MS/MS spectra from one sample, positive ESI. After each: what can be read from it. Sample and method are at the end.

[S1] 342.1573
m/z 70.0656   19 / 72.0812   12 / 83.0606   3 C4H7N2+ / 84.0447   4 / 84.0811   16 / 86.0967   23 / 110.0715   100 C5H8N3+ / 116.0708   6 / 129.1025   9 / 130.0866   4 / 136.0758   4 / 138.0666   5 C6H8N3O+ / 147.1132   4 / 156.0773   13 C6H10N3O2+ / 159.0923   5 C10H11N2+ / 188.0710   2 C11H10NO2+ / 229.0801   5 / 296.1502   3 C16H18N5O+ / 296.1978   4 / 324.1458   8 C17H18N5O2+ / 342.1581   10 precursor
Result: Tentative: His Trp from METLIN (C17H19N5O3, [M+H]+), NC(Cc1c[nH]cn1)C(=O)NC(Cc1c[nH]c2ccccc12)C(=O)O, or a close isomer. Belongs to Organic acids and derivatives > Carboxylic acids and derivatives. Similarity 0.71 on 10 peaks. Elutes at 0.6 min.

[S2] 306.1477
m/z 56.0501   13 C3H6N+ / 60.0449   8 C2H6NO+ / 61.0109   5 C2H5S+ / 70.0655   29 C4H8N+ / 72.0812   16 C4H10N+ / 74.0604   7 C3H8NO+ / 84.0446   17 C4H6NO+ / 84.0810   100 C5H10N+ / 85.0840   4 / 86.0966   29 C5H12N+ / 87.0555   3 / 88.0392   3 / 98.0599   4 C5H8NO+ / 102.0548   5 C4H8NO2+ / 104.0529   37 C4H10NS+ / 110.0715   25 C5H8N3+ / 116.0709   14 C5H10NO2+ / 118.0861   4 / 120.0809   11 C8H10N+ / 129.1024   69 C6H13N2O+ / 130.0865   61 C6H12NO2+ / 136.0760   7 C8H10NO+ / 143.0818   7 C6H11N2O2+ / 147.1130   40 C6H15N2O2+ / 156.0767   3 / 158.0922   5 C6H12N3O2+ / 159.0584   7 C6H11N2OS+ / 161.0923   7 C6H13N2O3+ / 173.1287   16 C8H17N2O2+ / 175.1192   14 / 189.0869   6 C7H13N2O4+ / 201.1222   4 / 240.1340   3 / 270.1273   10 C12H20N3O2S+ / 288.1370   15 / 306.1480   49 precursor
Result: Ion C12H24N3O4S+, likely [M+H]+ of C12H23N3O4S; structure open. Likely class: Carboxylic acids and derivatives. Confidence 0.96. Elutes at 0.4 min.
Ranked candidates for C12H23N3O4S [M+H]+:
- CSCCC(NC=O)C(=O)NC(CCCCN)C(=O)O (in silico) (0.20)
- not listed (0.80)

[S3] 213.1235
m/z 70.0655   100 C4H8N+ / 72.0811   5 C4H10N+ / 83.0606   2 / 84.0446   3 / 84.0810   20 C5H10N+ / 86.0966   6 C5H12N+ / 110.0714   17 / 116.0708   24 C5H10NO2+ / 120.0810   4 C8H10N+ / 175.1193   3 / 195.1127   2 / 213.1236   28 precursor
Result: The ion is C10H17N2O3+. May be an in-source fragment. Confidence 1.00. Elutes at 0.3 min.

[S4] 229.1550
m/z 58.0656   2 C3H8N+ / 60.0813   4 C3H10N+ / 70.0655   11 C4H8N+ / 72.0811   14 C4H10N+ / 83.0606   6 C4H7N2+ / 84.0446   10 C4H6NO+ / 84.0810   8 C5H10N+ / 86.0966   5 C5H12N+ / 100.0758   13 C5H10NO+ / 110.0715   1 / 112.0509   1 / 114.0550   1 C5H8NO2+ / 114.0917   2 C6H12NO+ / 116.0708   1 C5H10NO2+ / 118.0864   6 C5H12NO2+ / 124.0758   2 C7H10NO+ / 127.0326   1 / 129.1024   4 C6H13N2O+ / 130.0863   1 C6H12NO2+ / 131.0020   1 / 136.9314   1 / 138.0915   1 C8H12NO+ / 142.0865   18 C7H12NO2+ / 143.0900   1 / 149.0125   2 / 154.9420   3 / 155.1180   1 C8H15N2O+ / 170.0811   2 C8H12NO3+ / 172.9526   10 / 182.1290   2 / 183.1131   9 C9H15N2O2+ / 186.1066   1 / 188.1029   1 / 190.9633   3 / 213.1591   1 / 229.1551   100 precursor
Result: The ion is C11H21N2O3+. Likely class: Carboxylic acids and derivatives. Confidence 1.00. Elutes at 0.3 min.

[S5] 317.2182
m/z 70.0655   22 C4H8N+ / 72.0811   34 C4H10N+ / 75.0556   5 / 84.0447   7 C4H6NO+ / 84.0810   100 C5H10N+ / 86.0966   51 C5H12N+ / 101.1077   6 C5H13N2+ / 110.0716   5 C5H8N3+ / 115.0867   6 / 116.0709   5 C5H10NO2+ / 126.0916   7 / 129.1024   85 C6H13N2O+ / 130.0501   8 C5H8NO3+ / 130.0865   78 C6H12NO2+ / 133.0609   5 / 136.9309   6 / 143.1181   88 C7H15N2O+ / 147.0766   9 / 147.1130   97 C6H15N2O2+ / 154.9417   13 / 158.0930   5 / 171.1131   16 C8H15N2O2+ / 172.9526   30 / 175.1195   9 / 186.1234   5 C8H16N3O2+ / 190.9630   7 / 196.9525   24 / 204.1347   19 C8H18N3O3+ / 214.9632   72 / 218.1510   6 / 229.0044   15 / 232.9742   9 / 256.9729   9 / 274.9852   5 / 299.0749   4 / 317.2214   61 precursor
Result: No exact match. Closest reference: isoleucylisoleucyllysine, CCC(C)C(N)C(=O)NC(C(=O)NC(CCCCN)C(=O)O)C(C)CC ([M+H]+ 373.2809), shifted by -56.0626 (-C4H8). Formula C14H28N4O4, [M+H]+. The formula is firmer than the structure. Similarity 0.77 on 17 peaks. Elutes at 0.3 min.

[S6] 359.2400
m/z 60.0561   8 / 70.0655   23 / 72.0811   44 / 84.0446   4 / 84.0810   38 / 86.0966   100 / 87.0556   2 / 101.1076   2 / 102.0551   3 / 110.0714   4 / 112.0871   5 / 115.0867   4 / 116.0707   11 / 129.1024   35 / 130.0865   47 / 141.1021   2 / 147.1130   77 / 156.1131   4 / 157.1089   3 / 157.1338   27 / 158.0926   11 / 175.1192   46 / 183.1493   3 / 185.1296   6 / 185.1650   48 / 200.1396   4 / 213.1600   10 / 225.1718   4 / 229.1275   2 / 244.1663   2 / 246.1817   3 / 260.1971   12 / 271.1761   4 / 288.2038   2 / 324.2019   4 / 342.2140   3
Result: No confident match or formula. Elutes at 0.4 min.

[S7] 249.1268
m/z 55.0547   4 C4H7+ / 56.0501   36 C3H6N+ / 61.0112   9 C2H5S+ / 70.0656   10 C4H8N+ / 72.0811   69 C4H10N+ / 74.0604   11 C3H8NO+ / 84.0444   7 C4H6NO+ / 84.0810   21 C5H10N+ / 86.0966   24 C5H12N+ / 102.0551   2 / 104.0530   100 C4H10NS+ / 110.0715   14 / 118.0865   4 C5H12NO2+ / 120.0808   14 C8H10N+ / 129.1026   9 C6H13N2O+ / 130.0866   4 / 133.0323   3 / 136.0759   10 C8H10NO+ / 147.1132   5 / 150.0587   14 / 155.1181   6 C8H15N2O+ / 158.0998   4 C8H16NS+ / 176.1069   3 / 201.1236   11 C9H17N2O3+ / 203.1216   5 C9H19N2OS+ / 249.1251   10 precursor
Result: [M+H]+ of C10H20N2O3S. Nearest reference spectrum met-val, CSCCC(N)C(=O)NC(C(=O)O)C(C)C; the fit is partial, so an isomer is as likely. Class: Organic acids and derivatives / Carboxylic acids and derivatives. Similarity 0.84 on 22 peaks. Elutes at 0.6 min.

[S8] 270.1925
m/z 60.0561   6 / 60.0814   2 / 69.0702   2 / 70.0655   16 C4H8N+ / 72.0811   16 C4H10N+ / 74.0604   2 / 84.0445   2 / 84.0810   29 C5H10N+ / 86.0966   30 C5H12N+ / 98.0603   7 C5H8NO+ / 110.0714   32 C5H8N3+ / 112.0759   2 / 112.0872   8 C5H10N3+ / 115.0865   2 / 116.0709   4 C5H10NO2+ / 120.0811   12 C8H10N+ / 129.1025   4 / 136.0758   4 C8H10NO+ / 141.1024   2 / 143.1182   2 / 156.0773   16 C6H10N3O2+ / 157.1082   7 C6H13N4O+ / 166.1224   2 / 182.1655   5 C10H20N3+ / 183.1496   34 C10H19N2O+ / 211.1445   98 C11H19N2O2+ / 212.1479   6 / 225.1724   2 / 242.1978   7 C11H24N5O+ / 242.2238   4 / 251.1527   2 / 253.1660   18 C12H21N4O2+ / 270.1927   100 precursor
Result: Ion C12H24N5O2+, likely [M+H]+ of C12H23N5O2; structure open. Likely class: Carboxylic acids and derivatives. Confidence 0.96. Elutes at 0.6 min.
Ranked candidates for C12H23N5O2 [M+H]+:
- cyclo(L-Leu-Arg), CC(C)CC1NC(=O)C(CCCNC(=N)N)NC1=O (0.19)
- CCC(C)C1NC(=O)C(CCCNC(=N)N)NC1=O (in silico) (0.07)
- not listed (0.74)

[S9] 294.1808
m/z 56.0500   3 / 70.0655   11 C4H8N+ / 72.0812   11 C4H10N+ / 74.0603   4 / 84.0446   25 C4H6NO+ / 84.0810   85 C5H10N+ / 85.0843   2 / 86.0966   14 C5H12N+ / 88.0395   2 / 101.0710   3 / 101.1074   6 C5H13N2+ / 102.0551   2 / 102.0914   3 / 104.0529   3 / 110.0714   6 C5H8N3+ / 120.0809   100 C8H10N+ / 121.0843   3 / 129.1024   39 C6H13N2O+ / 130.0501   33 C5H8NO3+ / 130.0865   19 C6H12NO2+ / 136.0759   31 C8H10NO+ / 137.0793   5 / 147.0766   51 C5H11N2O3+ / 147.1130   22 C6H15N2O2+ / 165.0549   12 C9H9O3+ / 165.1025   4 / 175.1189   2 / 182.0814   15 C9H12NO3+ / 183.0856   2 / 202.0869   3 / 206.1182   3 / 247.1080   11 / 248.1115   4 / 277.1190   4 / 277.1553   4 C15H21N2O3+ / 294.1815   22 precursor
Result: The ion is C15H24N3O3+. Likely class: Carboxylic acids and derivatives. Confidence 1.00. Elutes at 0.4 min.

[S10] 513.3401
m/z 60.0451   4 C2H6NO+ / 70.0655   86 C4H8N+ / 72.0811   56 C4H10N+ / 74.0604   19 C3H8NO+ / 82.9833   4 / 83.0608   5 C4H7N2+ / 84.0810   41 C5H10N+ / 86.0967   42 C5H12N+ / 87.0555   5 C3H7N2O+ / 102.0553   8 C4H8NO2+ / 110.0718   50 C5H8N3+ / 116.0707   7 C5H10NO2+ / 127.0868   62 C6H11N2O+ / 129.1024   48 C6H13N2O+ / 130.0867   27 C6H12NO2+ / 136.0760   20 C8H10NO+ / 147.1132   36 C6H15N2O2+ / 155.0817   36 C7H11N2O2+ / 164.8335   4 / 169.0972   8 C8H13N2O2+ / 185.1645   39 C10H21N2O+ / 213.1604   7 C11H21N2O2+ / 226.1553   20 C11H20N3O2+ / 244.1667   57 C11H22N3O3+ / 253.0942   7 C10H13N4O4+ / 271.9600   5 / 301.1873   72 C13H25N4O4+ / 414.2722   7 C19H36N5O5+ / 513.3401   100 precursor
Result: Ion C24H45N6O6+, likely [M+H]+ of C24H44N6O6; structure open. Likely class: Polypeptides. Confidence 0.95. Elutes at 0.6 min.

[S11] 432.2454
m/z 70.0655   37 C4H8N+ / 72.0812   39 C4H10N+ / 74.0603   13 C3H8NO+ / 83.0606   12 C4H7N2+ / 84.0446   27 C4H6NO+ / 84.0809   33 C5H10N+ / 86.0966   100 C5H12N+ / 101.0710   16 C4H9N2O+ / 102.0552   11 C4H8NO2+ / 110.0714   30 C5H8N3+ / 120.0658   19 / 129.0660   12 C5H9N2O2+ / 129.1023   41 C6H13N2O+ / 130.0501   14 C5H8NO3+ / 130.0865   16 C6H12NO2+ / 141.0662   11 C6H9N2O2+ / 143.1181   9 / 145.0975   12 C6H13N2O2+ / 147.0767   12 C5H11N2O3+ / 147.1130   15 C6H15N2O2+ / 173.0923   36 C7H13N2O3+ / 175.1195   9 C6H15N4O2+ / 185.1652   8 / 187.0716   8 / 187.1443   11 C9H19N2O2+ / 191.1034   11 C7H15N2O4+ / 196.1447   34 C10H18N3O+ / 197.1286   30 C10H17N2O2+ / 201.1241   8 / 214.1548   20 C10H20N3O2+ / 215.1401   11 C10H19N2O3+ / 224.1393   14 C11H18N3O2+ / 242.1501   12 C11H20N3O3+ / 313.1877   7 / 414.2359   11 C18H32N5O6+ / 432.2464   8 precursor
Result: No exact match. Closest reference: glutaminylleucyllysine, CC(C)CC(NC(=O)C(N)CCC(N)=O)C(=O)NC(CCCCN)C(=O)O ([M+H]+ 388.2554), shifted by +43.9898 (+CO2). Likely C18H33N5O7, observed as [M+H]+. Treat the relationship as a lead only. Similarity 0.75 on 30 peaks. Elutes at 0.5 min.

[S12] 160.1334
m/z 55.0548   10 C4H7+ / 59.0497   2 C3H7O+ / 60.0449   2 / 60.0813   29 C3H10N+ / 61.0111   1 / 70.0655   14 C4H8N+ / 71.0688   2 / 72.0812   3 C4H10N+ / 83.0493   6 C5H7O+ / 84.0810   1 / 86.0602   1 / 86.0966   2 C5H12N+ / 87.0555   2 / 96.0809   1 / 98.0602   2 C5H8NO+ / 101.0598   49 C5H9O2+ / 102.0632   1 / 103.0241   4 / 105.0035   1 / 113.0710   10 / 113.9639   1 / 114.0551   3 / 114.0744   1 / 114.0914   4 C6H12NO+ / 115.0868   1 / 116.0706   1 / 121.0347   2 / 131.0192   2 / 133.0347   22 / 142.0865   3 / 151.0453   7 / 160.1335   100 precursor
Result: The ion is C8H18NO2+. Confidence 1.00. Elutes at 0.3 min.

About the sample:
Organism: Mus musculus
Instrument: Q Exactive
Sample metadata: method: reverse phase C18, positive ESI, Q Exactive; material: caecum; extract: methanol-water (1:1)
Project: ABX 3D Mouse Plates 1-16
Keywords: 3DMouse
